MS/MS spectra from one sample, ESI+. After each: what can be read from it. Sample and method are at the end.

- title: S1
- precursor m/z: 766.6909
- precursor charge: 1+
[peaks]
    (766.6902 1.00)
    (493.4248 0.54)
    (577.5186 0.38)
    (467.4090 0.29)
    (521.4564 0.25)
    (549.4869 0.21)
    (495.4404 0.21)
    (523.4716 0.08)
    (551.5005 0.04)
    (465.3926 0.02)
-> Level 3: TG 44:1 | C47H88O6 | [M+NH4]+. Retention time: 9.8 min.
Annotated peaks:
  m/z 766.6902 precursor
  m/z 577.5186 C37H69O4+
  m/z 551.5005 C35H67O4+
  m/z 549.4869 C35H65O4+
  m/z 523.4716 C33H63O4+
  m/z 521.4564 C33H61O4+
  m/z 495.4404 C31H59O4+
  m/z 493.4248 C31H57O4+
  m/z 467.4090 C29H55O4+

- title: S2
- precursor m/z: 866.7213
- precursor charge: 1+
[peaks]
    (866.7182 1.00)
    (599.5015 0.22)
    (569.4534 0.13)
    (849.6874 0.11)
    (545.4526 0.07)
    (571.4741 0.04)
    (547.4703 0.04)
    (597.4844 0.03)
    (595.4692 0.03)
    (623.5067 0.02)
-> Composition C55H96NO6+; not identified further. Likely class: Glycerolipids. Estimated probability 0.99. Retention time: 9.6 min.
Annotated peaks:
  m/z 866.7182 precursor
  m/z 623.5067 C41H67O4+
  m/z 599.5015 C39H67O4+
  m/z 595.4692 C39H63O4+
  m/z 571.4741 C37H63O4+
  m/z 569.4534 C37H61O4+
  m/z 547.4703 C35H63O4+

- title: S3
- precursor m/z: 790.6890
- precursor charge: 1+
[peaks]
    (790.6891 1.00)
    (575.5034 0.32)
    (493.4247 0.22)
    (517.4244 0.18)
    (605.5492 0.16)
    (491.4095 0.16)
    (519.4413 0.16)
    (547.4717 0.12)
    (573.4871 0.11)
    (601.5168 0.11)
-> Level 3: TG 46:3 | C49H88O6 | [M+NH4]+. Retention time: 9.6 min.
Annotated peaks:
  m/z 790.6891 precursor
  m/z 605.5492 C39H73O4+
  m/z 601.5168 C39H69O4+
  m/z 575.5034 C37H67O4+
  m/z 573.4871 C37H65O4+
  m/z 547.4717 C35H63O4+
  m/z 519.4413 C33H59O4+
  m/z 517.4244 C33H57O4+
  m/z 493.4247 C31H57O4+
  m/z 491.4095 C31H55O4+

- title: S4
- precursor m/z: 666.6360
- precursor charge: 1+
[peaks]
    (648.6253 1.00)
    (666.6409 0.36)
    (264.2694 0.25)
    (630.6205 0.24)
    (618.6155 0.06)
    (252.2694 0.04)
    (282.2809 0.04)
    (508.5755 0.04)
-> Lipid Cer 42:1;O3 (C42H83NO4, [M+H]+); chains and positions are not fixed. Estimated probability 0.99. Retention time: 9.9 min.
Annotated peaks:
  m/z 666.6409 precursor
  m/z 648.6253 C42H82NO3+ (H2O lost)
  m/z 630.6205 C42H80NO2+ (2 H2O lost)
  m/z 618.6155 C41H80NO2+ (CH4O2 lost)
  m/z 264.2694 C18H34N+
  m/z 252.2694 C17H34N+

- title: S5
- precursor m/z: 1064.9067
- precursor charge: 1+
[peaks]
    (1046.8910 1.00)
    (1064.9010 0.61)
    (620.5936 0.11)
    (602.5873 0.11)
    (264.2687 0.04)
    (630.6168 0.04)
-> Ion C64H122NO10+, likely [M+H]+ of C64H121NO10; structure open. Estimated probability 0.98. Retention time: 9.8 min.
Annotated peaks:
  m/z 1064.9010 precursor
  m/z 1046.8910 C64H120NO9+ (H2O lost)
  m/z 602.5873 C40H76NO2+
  m/z 264.2687 C18H34N+
Ranked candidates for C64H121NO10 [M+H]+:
  CCCCCCC=CCCCCCCCCCC(=O)OC1C(OCC(NC(=O)C(O)CCCCCCCCCCCCCCCCCCCC)C(O)C=CCCCCCCCCCCCCC)OC(CO)C(O)C1O: 0.29
  none of these: 0.71

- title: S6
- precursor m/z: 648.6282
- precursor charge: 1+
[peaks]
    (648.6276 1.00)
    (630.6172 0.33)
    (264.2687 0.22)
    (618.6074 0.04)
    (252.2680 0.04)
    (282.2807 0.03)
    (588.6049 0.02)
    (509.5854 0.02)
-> Head-group and chain ions give ceramide: Cer 18:1;O2/24:1, C42H81NO3, [M+H]+. Double-bond positions are not determined. May be an in-source fragment of S4. Retention time: 9.9 min.
Annotated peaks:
  m/z 648.6276 precursor
  m/z 630.6172 C42H80NO2+ (H2O lost)
  m/z 588.6049 C40H78NO+ (C2H4O2 lost)
  m/z 282.2807 C18H36NO+
  m/z 264.2687 C18H34N+
  m/z 252.2680 C17H34N+

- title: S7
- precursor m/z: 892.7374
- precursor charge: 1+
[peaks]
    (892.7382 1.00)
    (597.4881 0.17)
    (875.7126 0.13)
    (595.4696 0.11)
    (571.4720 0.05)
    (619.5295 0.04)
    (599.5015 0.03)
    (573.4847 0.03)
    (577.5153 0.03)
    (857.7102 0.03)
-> Lipid: TG 54:8 (C57H94O6, [M+NH4]+). Retention time: 9.7 min.
Annotated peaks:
  m/z 892.7382 precursor
  m/z 875.7126 C57H95O6+ (NH3 lost)
  m/z 619.5295 C39H71O5+
  m/z 599.5015 C39H67O4+
  m/z 597.4881 C39H65O4+
  m/z 595.4696 C39H63O4+
  m/z 573.4847 C37H65O4+
  m/z 571.4720 C37H63O4+

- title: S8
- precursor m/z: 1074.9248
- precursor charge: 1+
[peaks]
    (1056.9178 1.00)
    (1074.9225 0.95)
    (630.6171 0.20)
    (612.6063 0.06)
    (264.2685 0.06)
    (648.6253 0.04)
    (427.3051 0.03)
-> Ion C66H124NO9+, likely [M+H]+ of C66H123NO9; structure open. Likely class: Sphingolipids. Estimated probability 0.96. Retention time: 9.9 min.
Annotated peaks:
  m/z 1074.9225 precursor
  m/z 1056.9178 C66H122NO8+ (H2O lost)
  m/z 630.6171 C42H80NO2+
  m/z 612.6063 C42H78NO+
  m/z 264.2685 C18H34N+
Ranked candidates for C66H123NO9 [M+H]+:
  CCCCCCC=CCCCCCCCCCC(=O)OC1C(OCC(NC(=O)CCCCCCCCCCCCCC=CCCCCCCCC)C(O)C=CCCCCCCCCCCCCC)OC(CO)C(O)C1O (in silico): 0.17
  none of these: 0.83

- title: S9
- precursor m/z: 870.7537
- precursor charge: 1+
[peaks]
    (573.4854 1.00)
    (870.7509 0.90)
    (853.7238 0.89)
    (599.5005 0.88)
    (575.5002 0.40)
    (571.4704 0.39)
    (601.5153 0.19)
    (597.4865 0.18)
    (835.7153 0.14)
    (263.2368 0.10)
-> triacylglycerol; TG 52:5; C55H96O6; [M+NH4]+. Sum composition; the individual chains are not resolved. Retention time: 10.0 min.
Annotated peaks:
  m/z 870.7509 precursor
  m/z 853.7238 C55H97O6+ (NH3 lost)
  m/z 835.7153 C55H95O5+ (H2O + NH3 lost)
  m/z 599.5005 C39H67O4+
  m/z 597.4865 C39H65O4+
  m/z 575.5002 C37H67O4+
  m/z 573.4854 C37H65O4+
  m/z 571.4704 C37H63O4+
  m/z 263.2368 C18H31O+

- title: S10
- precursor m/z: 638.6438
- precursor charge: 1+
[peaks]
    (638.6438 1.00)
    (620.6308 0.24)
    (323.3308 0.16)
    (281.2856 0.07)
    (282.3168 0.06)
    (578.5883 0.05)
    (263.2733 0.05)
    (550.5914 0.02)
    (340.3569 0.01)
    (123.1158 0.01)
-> Ion C41H84NO3+, likely [M+H]+ of C41H83NO3; structure open. Estimated probability 0.97. Retention time: 10.1 min.
Annotated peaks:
  m/z 638.6438 precursor
  m/z 620.6308 C41H82NO2+ (H2O lost)
  m/z 578.5883 C38H76NO2+ (C3H8O lost)
  m/z 550.5914 C37H76NO+ (C4H8O2 lost)
  m/z 340.3569 C22H46NO+
  m/z 323.3308 C22H43O+
  m/z 282.3168 C19H40N+
  m/z 281.2856 C19H37O+
  m/z 263.2733 C19H35+

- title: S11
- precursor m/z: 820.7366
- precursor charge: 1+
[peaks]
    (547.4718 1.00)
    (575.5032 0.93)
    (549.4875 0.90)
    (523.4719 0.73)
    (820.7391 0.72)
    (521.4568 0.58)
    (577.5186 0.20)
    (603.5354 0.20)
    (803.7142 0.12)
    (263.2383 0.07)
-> Level 3: TG 48:2 | C51H94O6 | [M+NH4]+. Only the total of carbons and double bonds is known. Retention time: 10.1 min.
Annotated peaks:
  m/z 820.7391 precursor
  m/z 803.7142 C51H95O6+ (NH3 lost)
  m/z 603.5354 C39H71O4+
  m/z 577.5186 C37H69O4+
  m/z 575.5032 C37H67O4+
  m/z 549.4875 C35H65O4+
  m/z 547.4718 C35H63O4+
  m/z 523.4719 C33H63O4+
  m/z 521.4568 C33H61O4+
  m/z 263.2383 C18H31O+

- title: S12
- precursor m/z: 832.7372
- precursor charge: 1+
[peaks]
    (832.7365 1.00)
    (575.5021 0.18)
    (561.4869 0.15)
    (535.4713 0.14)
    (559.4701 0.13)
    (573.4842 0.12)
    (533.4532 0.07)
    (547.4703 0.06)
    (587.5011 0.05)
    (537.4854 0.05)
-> [M+NH4]+ of TG 49:3, C52H94O6 (rule-based lipid annotation). Sum composition; the individual chains are not resolved. Retention time: 10.1 min.
Annotated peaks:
  m/z 832.7365 precursor
  m/z 587.5011 C38H67O4+
  m/z 575.5021 C37H67O4+
  m/z 561.4869 C36H65O4+
  m/z 559.4701 C36H63O4+
  m/z 547.4703 C35H63O4+
  m/z 537.4854 C34H65O4+
  m/z 535.4713 C34H63O4+

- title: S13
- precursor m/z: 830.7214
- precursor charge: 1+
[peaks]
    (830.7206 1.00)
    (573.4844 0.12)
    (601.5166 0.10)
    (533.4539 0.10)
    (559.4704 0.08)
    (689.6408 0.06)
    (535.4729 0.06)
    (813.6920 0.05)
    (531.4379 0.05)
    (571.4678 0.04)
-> Level 3: TG 49:4 | C52H92O6 | [M+NH4]+. Retention time: 9.8 min.
Annotated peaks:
  m/z 830.7206 precursor
  m/z 689.6408 C45H85O4+
  m/z 601.5166 C39H69O4+
  m/z 559.4704 C36H63O4+
  m/z 535.4729 C34H63O4+
  m/z 533.4539 C34H61O4+
  m/z 531.4379 C34H59O4+

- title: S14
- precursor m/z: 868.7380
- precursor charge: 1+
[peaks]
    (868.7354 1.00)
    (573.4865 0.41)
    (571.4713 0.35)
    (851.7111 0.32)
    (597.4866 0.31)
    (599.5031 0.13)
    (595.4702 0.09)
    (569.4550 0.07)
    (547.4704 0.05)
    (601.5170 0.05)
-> Lipid: TG 52:6 (C55H94O6, [M+NH4]+). Sum composition; the individual chains are not resolved. Retention time: 9.8 min.
Annotated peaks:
  m/z 868.7354 precursor
  m/z 851.7111 C55H95O6+ (NH3 lost)
  m/z 601.5170 C39H69O4+
  m/z 599.5031 C39H67O4+
  m/z 597.4866 C39H65O4+
  m/z 595.4702 C39H63O4+
  m/z 573.4865 C37H65O4+
  m/z 571.4713 C37H63O4+
  m/z 569.4550 C37H61O4+
  m/z 547.4704 C35H63O4+

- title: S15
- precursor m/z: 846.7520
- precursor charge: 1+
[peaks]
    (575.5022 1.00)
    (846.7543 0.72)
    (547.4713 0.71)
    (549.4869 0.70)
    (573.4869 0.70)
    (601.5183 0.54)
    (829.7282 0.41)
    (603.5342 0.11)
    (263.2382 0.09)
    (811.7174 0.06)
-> [M+NH4]+ of TG 50:3, C53H96O6 (rule-based lipid annotation). Retention time: 10.1 min.
Annotated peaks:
  m/z 846.7543 precursor
  m/z 829.7282 C53H97O6+ (NH3 lost)
  m/z 811.7174 C53H95O5+ (H2O + NH3 lost)
  m/z 603.5342 C39H71O4+
  m/z 601.5183 C39H69O4+
  m/z 575.5022 C37H67O4+
  m/z 573.4869 C37H65O4+
  m/z 549.4869 C35H65O4+
  m/z 547.4713 C35H63O4+
  m/z 263.2382 C18H31O+

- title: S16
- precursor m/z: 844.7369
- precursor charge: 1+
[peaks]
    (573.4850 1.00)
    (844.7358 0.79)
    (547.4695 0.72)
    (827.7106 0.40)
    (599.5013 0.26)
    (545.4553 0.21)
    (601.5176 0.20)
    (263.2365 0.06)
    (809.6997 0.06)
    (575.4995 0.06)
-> Level 3: TG 50:4 | C53H94O6 | [M+NH4]+. Retention time: 9.9 min.
Annotated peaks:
  m/z 844.7358 precursor
  m/z 827.7106 C53H95O6+ (NH3 lost)
  m/z 809.6997 C53H93O5+ (H2O + NH3 lost)
  m/z 601.5176 C39H69O4+
  m/z 599.5013 C39H67O4+
  m/z 573.4850 C37H65O4+
  m/z 547.4695 C35H63O4+
  m/z 545.4553 C35H61O4+
  m/z 263.2365 C18H31O+

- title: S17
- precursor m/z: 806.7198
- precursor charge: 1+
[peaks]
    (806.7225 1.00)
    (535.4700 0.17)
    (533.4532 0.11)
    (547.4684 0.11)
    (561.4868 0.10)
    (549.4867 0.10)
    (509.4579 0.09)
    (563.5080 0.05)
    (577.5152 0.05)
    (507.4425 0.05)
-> Lipid: TG 47:2 (C50H92O6, [M+NH4]+). Retention time: 10.0 min.
Annotated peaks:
  m/z 806.7225 precursor
  m/z 561.4868 C36H65O4+
  m/z 549.4867 C35H65O4+
  m/z 535.4700 C34H63O4+
  m/z 509.4579 C32H61O4+
  m/z 507.4425 C32H59O4+

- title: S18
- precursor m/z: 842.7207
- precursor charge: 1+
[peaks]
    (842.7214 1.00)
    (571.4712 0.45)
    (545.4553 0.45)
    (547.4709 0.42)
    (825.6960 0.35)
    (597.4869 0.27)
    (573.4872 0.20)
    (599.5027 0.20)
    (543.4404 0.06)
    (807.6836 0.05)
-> Lipid: TG 50:5 (C53H92O6, [M+NH4]+). Only the total of carbons and double bonds is known. Retention time: 9.7 min.
Annotated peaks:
  m/z 842.7214 precursor
  m/z 825.6960 C53H93O6+ (NH3 lost)
  m/z 807.6836 C53H91O5+ (H2O + NH3 lost)
  m/z 599.5027 C39H67O4+
  m/z 597.4869 C39H65O4+
  m/z 573.4872 C37H65O4+
  m/z 571.4712 C37H63O4+
  m/z 547.4709 C35H63O4+
  m/z 545.4553 C35H61O4+
  m/z 543.4404 C35H59O4+

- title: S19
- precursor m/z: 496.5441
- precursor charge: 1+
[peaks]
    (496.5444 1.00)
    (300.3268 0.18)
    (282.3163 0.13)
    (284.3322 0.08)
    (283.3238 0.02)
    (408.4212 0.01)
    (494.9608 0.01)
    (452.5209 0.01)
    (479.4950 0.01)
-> Ion C33H70NO+, likely [M]+ of C33H70NO; structure open. Estimated probability 0.86. Retention time: 10.1 min.
Annotated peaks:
  m/z 496.5444 precursor
  m/z 452.5209 C31H66N+ (C2H4O lost)
  m/z 300.3268 C19H42NO+
  m/z 284.3322 C19H42N+
  m/z 282.3163 C19H40N+
Ranked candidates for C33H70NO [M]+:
  CCCCCCCCCCCCCCCC[N+](C)(CCO)CCCCCCCCCCCCCC (in silico): 0.15
  3-hydroxybutyl-methyl-di(tetradecyl)azanium, CCCCCCCCCCCCCC[N+](C)(CCCCCCCCCCCCCC)CCC(C)O: 0.05
  CCCCCCCCCCCCCCCC[N+](C)(CCCCCCCCCCCCCC)C(C)O (in silico): 0.04
  none of these: 0.76

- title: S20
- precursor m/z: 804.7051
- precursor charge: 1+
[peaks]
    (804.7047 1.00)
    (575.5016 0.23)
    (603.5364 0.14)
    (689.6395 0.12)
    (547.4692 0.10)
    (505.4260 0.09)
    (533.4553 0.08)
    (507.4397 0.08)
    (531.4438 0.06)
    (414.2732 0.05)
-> [M+NH4]+ of TG 47:3, C50H90O6 (rule-based lipid annotation). Retention time: 9.8 min.
Annotated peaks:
  m/z 804.7047 precursor
  m/z 603.5364 C39H71O4+
  m/z 575.5016 C37H67O4+
  m/z 547.4692 C35H63O4+
  m/z 533.4553 C34H61O4+
  m/z 531.4438 C34H59O4+
  m/z 507.4397 C32H59O4+
  m/z 505.4260 C32H57O4+

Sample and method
Source: Mus musculus
Material: dorsal root ganglia
Treatment: high-fat diet
Time: 24 weeks of age
Strain: C57BL/6
Data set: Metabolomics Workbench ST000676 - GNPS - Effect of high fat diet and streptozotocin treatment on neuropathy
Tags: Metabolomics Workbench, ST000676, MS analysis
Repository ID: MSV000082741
